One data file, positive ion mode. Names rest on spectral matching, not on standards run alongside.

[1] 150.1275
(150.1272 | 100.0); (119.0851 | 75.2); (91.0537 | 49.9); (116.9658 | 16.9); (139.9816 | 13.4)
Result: Ion formula C10H16N+; adduct and structure open. Likely class: Benzene and substituted derivatives. Retention time: 79 s.
Peak assignments: m/z 91.0537 C7H7+ (C3H9N lost); m/z 119.0851 C9H11+ (CH5N lost); m/z 150.1272 C10H16N+ precursor

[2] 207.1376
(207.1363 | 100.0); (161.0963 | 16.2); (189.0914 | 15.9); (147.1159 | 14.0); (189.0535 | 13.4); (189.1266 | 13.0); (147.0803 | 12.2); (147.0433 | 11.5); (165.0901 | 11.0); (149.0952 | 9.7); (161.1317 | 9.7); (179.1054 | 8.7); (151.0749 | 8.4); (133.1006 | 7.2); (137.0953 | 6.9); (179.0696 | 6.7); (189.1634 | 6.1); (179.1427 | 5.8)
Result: Ion formula C13H19O2+; adduct and structure open. Retention time: 82 s.
Peak assignments: m/z 133.1006 C10H13+ (C3H6O2 lost); m/z 137.0953 C9H13O+ (C4H6O lost); m/z 147.0803 C10H11O+ (C3H8O lost); m/z 147.1159 C11H15+ (C2H4O2 lost); m/z 149.0952 C10H13O+ (C3H6O lost); m/z 151.0749 C9H11O2+ (C4H8 lost); m/z 161.0963 C11H13O+ (C2H6O lost); m/z 161.1317 C12H17+ (CH2O2 lost); m/z 165.0901 C10H13O2+ (C3H6 lost); m/z 179.1054 C11H15O2+ (C2H4 lost); m/z 179.1427 C12H19O+ (CO lost); m/z 189.1266 C13H17O+ (H2O lost); m/z 207.1363 C13H19O2+ precursor

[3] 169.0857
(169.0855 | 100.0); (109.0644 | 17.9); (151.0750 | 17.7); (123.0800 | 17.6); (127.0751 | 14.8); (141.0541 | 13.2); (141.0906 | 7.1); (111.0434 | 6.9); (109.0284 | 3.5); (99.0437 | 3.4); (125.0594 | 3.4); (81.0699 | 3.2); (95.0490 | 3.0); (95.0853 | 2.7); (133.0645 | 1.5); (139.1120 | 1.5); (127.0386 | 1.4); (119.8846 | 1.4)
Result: C9H13O3+; most likely C9H12O3 as [M+H]+. No structure assigned. Retention time: 87 s.
Structure candidates for C9H12O3 [M+H]+, most likely first: 3-methyl-2-(3-oxobutyl)-2H-furan-5-one, CC(=O)CCC1OC(=O)C=C1C, p=0.13; 3,5-dimethyl-5-(2-oxopropyl)furan-2-one, CC(=O)CC1(C)C=C(C)C(=O)O1, p=0.04; 8-oxaspiro[4.5]decane-7,9-dione, O=C1CC2(CCCC2)CC(=O)O1, p=0.03; not listed, p=0.80
Peak assignments: m/z 81.0699 C6H9+ (C3H4O3 lost); m/z 95.0490 C6H7O+ (C3H6O2 lost); m/z 95.0853 C7H11+ (C2H2O3 lost); m/z 99.0437 C5H7O2+ (C4H6O lost); m/z 109.0284 C6H5O2+ (C3H8O lost); m/z 109.0644 C7H9O+ (C2H4O2 lost); m/z 111.0434 C6H7O2+ (C3H6O lost); m/z 123.0800 C8H11O+ (CH2O2 lost); m/z 125.0594 C7H9O2+ (C2H4O lost); m/z 127.0386 C6H7O3+ (C3H6 lost); m/z 127.0751 C7H11O2+ (C2H2O lost); m/z 133.0645 C9H9O+ (2 H2O lost); m/z 141.0541 C7H9O3+ (C2H4 lost); m/z 141.0906 C8H13O2+ (CO lost); m/z 151.0750 C9H11O2+ (H2O lost); m/z 169.0855 C9H13O3+ precursor

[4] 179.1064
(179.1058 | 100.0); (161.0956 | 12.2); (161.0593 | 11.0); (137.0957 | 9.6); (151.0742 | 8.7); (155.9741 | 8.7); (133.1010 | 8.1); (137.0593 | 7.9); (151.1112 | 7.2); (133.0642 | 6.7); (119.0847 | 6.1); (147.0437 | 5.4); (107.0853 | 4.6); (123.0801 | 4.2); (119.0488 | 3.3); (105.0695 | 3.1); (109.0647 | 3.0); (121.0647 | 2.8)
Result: Ion formula C11H15O2+; adduct and structure open. Retention time: 91 s.
Peak assignments: m/z 105.0695 C8H9+ (C3H6O2 lost); m/z 107.0853 C8H11+ (C3H4O2 lost); m/z 109.0647 C7H9O+ (C4H6O lost); m/z 119.0488 C8H7O+ (C3H8O lost); m/z 119.0847 C9H11+ (C2H4O2 lost); m/z 121.0647 C8H9O+ (C3H6O lost); m/z 123.0801 C8H11O+ (C3H4O lost); m/z 133.0642 C9H9O+ (C2H6O lost); m/z 133.1010 C10H13+ (CH2O2 lost); m/z 137.0593 C8H9O2+ (C3H6 lost); m/z 137.0957 C9H13O+ (C2H2O lost); m/z 151.0742 C9H11O2+ (C2H4 lost); m/z 151.1112 C10H15O+ (CO lost); m/z 161.0956 C11H13O+ (H2O lost); m/z 179.1058 C11H15O2+ precursor

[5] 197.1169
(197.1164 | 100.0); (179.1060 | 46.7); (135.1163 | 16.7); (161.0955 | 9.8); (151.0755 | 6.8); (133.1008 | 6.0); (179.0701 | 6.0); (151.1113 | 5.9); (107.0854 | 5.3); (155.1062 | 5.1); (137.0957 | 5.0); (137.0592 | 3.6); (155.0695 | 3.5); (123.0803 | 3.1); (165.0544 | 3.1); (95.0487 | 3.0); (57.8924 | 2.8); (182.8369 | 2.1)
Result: Tentative: Loliolide (C11H16O3, [M+H]+), CC1(C)CC(O)CC2(C)OC(=O)C=C12, or a close isomer. Compound class: Benzofurans. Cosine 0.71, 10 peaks. Retention time: 104 s.
Peak assignments: m/z 95.0487 C6H7O+ (C5H10O2 lost); m/z 107.0854 C8H11+ (C3H6O3 lost); m/z 123.0803 C8H11O+ (C3H6O2 lost); m/z 133.1008 C10H13+ (CH2O2 + H2O lost); m/z 135.1163 C10H15+ (CH2O3 lost); m/z 137.0592 C8H9O2+ (C3H8O lost); m/z 137.0957 C9H13O+ (C2H4O2 lost); m/z 151.0755 C9H11O2+ (C2H6O lost); m/z 151.1113 C10H15O+ (CH2O2 lost); m/z 161.0955 C11H13O+ (2 H2O lost); m/z 179.1060 C11H15O2+ (H2O lost); m/z 197.1164 C11H17O3+ precursor

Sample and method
Mass spectrometer: LTQ Orbitrap Elite
This injection: run type: pooled QC
Study: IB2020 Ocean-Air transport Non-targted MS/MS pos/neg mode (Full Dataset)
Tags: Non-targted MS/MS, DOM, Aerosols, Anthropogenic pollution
